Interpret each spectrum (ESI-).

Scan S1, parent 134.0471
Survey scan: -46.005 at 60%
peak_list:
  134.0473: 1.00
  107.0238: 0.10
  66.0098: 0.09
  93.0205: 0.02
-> The ion is C5H4N5-. Elutes at 2.5 min. CE 10.

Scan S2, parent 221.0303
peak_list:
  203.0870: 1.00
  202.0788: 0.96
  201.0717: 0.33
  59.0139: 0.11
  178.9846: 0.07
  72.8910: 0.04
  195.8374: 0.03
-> No annotation. Elutes at 3.1 min. CE 50.

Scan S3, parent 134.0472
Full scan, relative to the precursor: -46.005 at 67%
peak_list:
  134.0471: 1.00  # C5H4N5- (precursor)
  107.0239: 0.09
  66.0098: 0.08
  107.0368: 0.02  # C4H3N4- (HCN lost)
-> The ion is C5H4N5-. Elutes at 3.1 min. CE 10.

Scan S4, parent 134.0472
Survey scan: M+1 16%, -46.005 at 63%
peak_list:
  134.0471: 1.00  # C5H4N5- (precursor)
  66.0098: 0.10
  107.0238: 0.09
  107.0365: 0.02  # C4H3N4- (HCN lost)
  125.0054: 0.02
  87.8783: 0.01
  72.0588: 0.01
-> The ion is C5H4N5-. Elutes at 3.0 min. CE 10.

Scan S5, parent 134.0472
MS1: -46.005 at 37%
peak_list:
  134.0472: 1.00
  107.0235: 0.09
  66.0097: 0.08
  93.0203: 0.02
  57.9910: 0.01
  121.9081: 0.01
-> The ion is C5H4N5-. Elutes at 2.4 min. CE 10.

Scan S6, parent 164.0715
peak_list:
  164.0718: 1.00  # C9H10NO2- (precursor)
  147.0451: 0.30  # C9H7O2- (NH3 lost)
  72.0090: 0.05  # C2H2NO2- (C7H8 lost)
  87.0108: 0.03
  130.9078: 0.03
-> C9H10NO2-; most likely C9H11NO2 as [M-H]-. No structure assigned. Elutes at 2.7 min. CE 10.
Chance of each structure for C9H11NO2 [M-H]-: 0.35 Phenylalanine, NC(Cc1ccccc1)C(=O)O | 0.65 something else

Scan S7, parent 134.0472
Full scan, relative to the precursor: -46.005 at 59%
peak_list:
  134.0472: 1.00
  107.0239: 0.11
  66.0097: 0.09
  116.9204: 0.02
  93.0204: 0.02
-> The ion is C5H4N5-. Elutes at 2.7 min. CE 10.

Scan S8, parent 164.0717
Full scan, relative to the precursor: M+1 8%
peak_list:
  164.0717: 1.00  # C9H10NO2- (precursor)
  147.0452: 0.29  # C9H7O2- (NH3 lost)
  72.0092: 0.06  # C2H2NO2- (C7H8 lost)
-> Phenylalanine, NC(Cc1ccccc1)C(=O)O or a close isomer (C9H11NO2, [M-H]-). Elutes at 2.6 min. CE 10.
Chance of each structure for C9H11NO2 [M-H]-: 0.48 Phenylalanine, NC(Cc1ccccc1)C(=O)O | 0.52 something else

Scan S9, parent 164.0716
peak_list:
  164.0718: 1.00  # C9H10NO2- (precursor)
  147.0451: 0.30  # C9H7O2- (NH3 lost)
  72.0091: 0.09  # C2H2NO2- (C7H8 lost)
-> Phenylalanine, NC(Cc1ccccc1)C(=O)O or a close isomer (C9H11NO2, [M-H]-). Elutes at 3.0 min. CE 10.
Chance of each structure for C9H11NO2 [M-H]-: 0.48 Phenylalanine, NC(Cc1ccccc1)C(=O)O | 0.52 something else

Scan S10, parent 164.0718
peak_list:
  164.0717: 1.00  # C9H10NO2- (precursor)
  147.0450: 0.24  # C9H7O2- (NH3 lost)
  78.9188: 0.09
  72.0092: 0.05  # C2H2NO2- (C7H8 lost)
  83.0977: 0.04
-> C9H10NO2-; most likely C9H11NO2 as [M-H]-. No structure assigned. Elutes at 2.8 min. CE 10.
Chance of each structure for C9H11NO2 [M-H]-: 0.41 Phenylalanine, NC(Cc1ccccc1)C(=O)O | 0.59 something else

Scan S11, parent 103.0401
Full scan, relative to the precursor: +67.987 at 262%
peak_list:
  59.0137: 1.00  # C2H3O2- (C2H4O lost)
  76.0068: 0.32
  103.0403: 0.24  # C4H7O3- (precursor)
  59.0682: 0.14
-> The ion is C4H7O3-. Elutes at 2.8 min. CE 40.

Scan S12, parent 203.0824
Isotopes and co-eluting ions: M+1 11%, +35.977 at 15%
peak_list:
  116.0506: 1.00  # C8H6N- from *c1c[nH]c2ccccc12
  203.0848: 0.66
  74.0247: 0.53  # C2H4NO2- glycinate
  142.0663: 0.29  # C10H8N- (CH3NO2 lost)
  59.0138: 0.20
  201.0716: 0.12
  159.0931: 0.08  # C10H11N2- (CO2 lost)
  72.0092: 0.07  # C2H2NO2-
  130.0661: 0.02
-> Tryptophan, C11H12N2O2, [M-H]-, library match (level 2). SMILES c12ccccc1c(CC(N)C(=O)O)c[nH]2 No standard was run, so an isomer is possible. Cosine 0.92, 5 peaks. Elutes at 2.6 min. CE 60.

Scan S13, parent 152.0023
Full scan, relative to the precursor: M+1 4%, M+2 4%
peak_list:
  152.0024: 1.00  # C3H6NO4S- (precursor)
  79.9574: 0.45
  106.9809: 0.29  # C2H3O3S- (CH3NO lost)
  80.9652: 0.09  # HO3S- (C3H5NO lost)
  88.0406: 0.03  # C3H6NO2- (O2S lost)
  60.0455: 0.01
  107.9286: 0.01
  149.9866: 0.01
-> C3H6NO4S-; most likely C3H7NO4S as [M-H]-. No structure assigned. Class: Organic sulfonic acids and derivatives. Elutes at 2.6 min. CE 40.
Chance of each structure for C3H7NO4S [M-H]-: 0.19 2-formamidoethanesulfonic acid, O=CNCCS(=O)(=O)O (in silico) | 0.81 something else

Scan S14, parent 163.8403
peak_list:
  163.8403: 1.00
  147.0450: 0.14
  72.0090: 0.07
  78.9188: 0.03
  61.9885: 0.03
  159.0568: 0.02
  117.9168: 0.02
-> Unknown. Elutes at 2.8 min. CE 40.

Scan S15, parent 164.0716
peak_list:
  164.0717: 1.00  # C9H10NO2- (precursor)
  147.0452: 0.29  # C9H7O2- (NH3 lost)
  72.0092: 0.06  # C2H2NO2- (C7H8 lost)
  84.9908: 0.01
-> C9H10NO2-; most likely C9H11NO2 as [M-H]-. No structure assigned. Elutes at 2.5 min. CE 10.
Chance of each structure for C9H11NO2 [M-H]-: 0.36 Phenylalanine, NC(Cc1ccccc1)C(=O)O | 0.64 something else

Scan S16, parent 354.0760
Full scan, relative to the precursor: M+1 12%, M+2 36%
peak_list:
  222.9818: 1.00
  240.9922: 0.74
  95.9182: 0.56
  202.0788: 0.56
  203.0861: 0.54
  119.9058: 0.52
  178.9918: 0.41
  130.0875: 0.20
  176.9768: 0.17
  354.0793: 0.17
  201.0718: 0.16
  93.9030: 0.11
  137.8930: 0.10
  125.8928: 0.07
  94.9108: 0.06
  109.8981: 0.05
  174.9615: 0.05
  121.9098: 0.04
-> Unknown. Elutes at 2.5 min. CE 40.

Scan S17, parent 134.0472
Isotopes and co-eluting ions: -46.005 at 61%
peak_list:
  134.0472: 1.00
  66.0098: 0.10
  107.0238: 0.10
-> The ion is C5H4N5-. Elutes at 3.2 min. CE 10.

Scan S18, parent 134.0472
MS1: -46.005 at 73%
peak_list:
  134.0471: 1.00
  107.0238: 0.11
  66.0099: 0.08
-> The ion is C5H4N5-. Elutes at 2.9 min. CE 10.

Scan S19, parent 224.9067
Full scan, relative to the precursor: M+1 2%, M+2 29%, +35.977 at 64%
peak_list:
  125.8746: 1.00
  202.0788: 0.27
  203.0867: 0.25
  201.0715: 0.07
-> No confident match or formula. Elutes at 2.4 min. CE 40.

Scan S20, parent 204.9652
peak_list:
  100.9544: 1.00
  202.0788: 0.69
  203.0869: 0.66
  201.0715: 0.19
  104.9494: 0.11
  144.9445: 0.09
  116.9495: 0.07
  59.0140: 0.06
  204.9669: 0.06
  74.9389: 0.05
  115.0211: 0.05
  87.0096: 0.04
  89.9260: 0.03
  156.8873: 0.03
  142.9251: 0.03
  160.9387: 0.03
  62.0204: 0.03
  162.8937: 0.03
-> Not annotated. Elutes at 2.9 min. CE 40.

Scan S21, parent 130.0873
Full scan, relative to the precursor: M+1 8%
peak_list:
  130.0874: 1.00  # C6H12NO2- (precursor)
  88.0405: 0.01  # C3H6NO2- (C3H6 lost)
  58.0299: 0.01  # C2H4NO- (C4H8O lost)
-> The ion is C6H12NO2-. Elutes at 3.2 min. CE 20.

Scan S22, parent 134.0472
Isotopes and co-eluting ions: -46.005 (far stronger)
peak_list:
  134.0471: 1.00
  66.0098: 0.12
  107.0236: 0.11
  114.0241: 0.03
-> The ion is C5H4N5-. Elutes at 2.8 min. CE 10.

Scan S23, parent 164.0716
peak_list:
  164.0719: 1.00  # C9H10NO2- (precursor)
  147.0455: 0.31  # C9H7O2- (NH3 lost)
  72.0093: 0.08  # C2H2NO2- (C7H8 lost)
  103.9320: 0.05
-> C9H10NO2-; most likely C9H11NO2 as [M-H]-. No structure assigned. Elutes at 2.9 min. CE 10.
Chance of each structure for C9H11NO2 [M-H]-: 0.36 Phenylalanine, NC(Cc1ccccc1)C(=O)O | 0.64 something else

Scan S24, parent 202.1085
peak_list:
  59.0139: 1.00  # C2H3O2-
  116.9290: 0.27
  102.9656: 0.10
  197.2376: 0.10
  56.9473: 0.09
-> C9H16NO4-; most likely C9H17NO4 as [M-H]-. No structure assigned. Elutes at 3.1 min. CE 50.

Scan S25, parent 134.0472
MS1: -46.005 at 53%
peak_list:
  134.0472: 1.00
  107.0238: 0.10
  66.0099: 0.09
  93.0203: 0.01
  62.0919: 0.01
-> The ion is C5H4N5-. Elutes at 2.3 min. CE 10.

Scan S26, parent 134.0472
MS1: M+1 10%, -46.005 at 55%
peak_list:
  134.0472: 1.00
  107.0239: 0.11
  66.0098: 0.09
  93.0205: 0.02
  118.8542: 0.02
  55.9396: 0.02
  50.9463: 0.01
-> The ion is C5H4N5-. Elutes at 2.6 min. CE 10.

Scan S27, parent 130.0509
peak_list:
  86.0247: 1.00  # C3H4NO2- (C2H4O lost)
  88.0404: 0.74  # C3H6NO2- (C2H2O lost)
  130.0529: 0.52
-> C5H8NO3-; most likely C5H9NO3 as [M-H]-. No structure assigned. Elutes at 2.9 min. CE 40.
Chance of each structure for C5H9NO3 [M-H]-: 0.08 N-Acetyl-beta-alanine, CC(=O)NCCC(=O)O | 0.03 O=C(C=CO)NCCO (in silico) | 0.89 something else

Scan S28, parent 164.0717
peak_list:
  164.0718: 1.00  # C9H10NO2- (precursor)
  147.0452: 0.28  # C9H7O2- (NH3 lost)
  72.0091: 0.06  # C2H2NO2- (C7H8 lost)
  127.9869: 0.03
-> C9H10NO2-; most likely C9H11NO2 as [M-H]-. No structure assigned. Elutes at 2.7 min. CE 10.
Chance of each structure for C9H11NO2 [M-H]-: 0.36 Phenylalanine, NC(Cc1ccccc1)C(=O)O | 0.64 something else

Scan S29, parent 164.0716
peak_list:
  164.0718: 1.00  # C9H10NO2- (precursor)
  147.0452: 0.27  # C9H7O2- (NH3 lost)
  72.0090: 0.07  # C2H2NO2- (C7H8 lost)
  53.9886: 0.01
-> C9H10NO2-; most likely C9H11NO2 as [M-H]-. No structure assigned. Elutes at 2.4 min. CE 10.
Chance of each structure for C9H11NO2 [M-H]-: 0.35 Phenylalanine, NC(Cc1ccccc1)C(=O)O | 0.65 something else

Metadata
Acquired on: Thermo Orbitrap Exploris 120
Preparation in this study: Cells extracted with cold 80% methanol, sonicated, dried under nitrogen and reconstituted. HILIC ( Atlantis Premier BEH Z-HILIC) on Orbitrap Exploris 120, negative ESI, m/z 70-1050, MS2 HCD.
Sample: run type: pooled QC; material: Colon; chromatography: HILIC; Atlantis Premier BEH Z-HILIC Column (2.1 × 100 mm, 1.7 μm)
Project: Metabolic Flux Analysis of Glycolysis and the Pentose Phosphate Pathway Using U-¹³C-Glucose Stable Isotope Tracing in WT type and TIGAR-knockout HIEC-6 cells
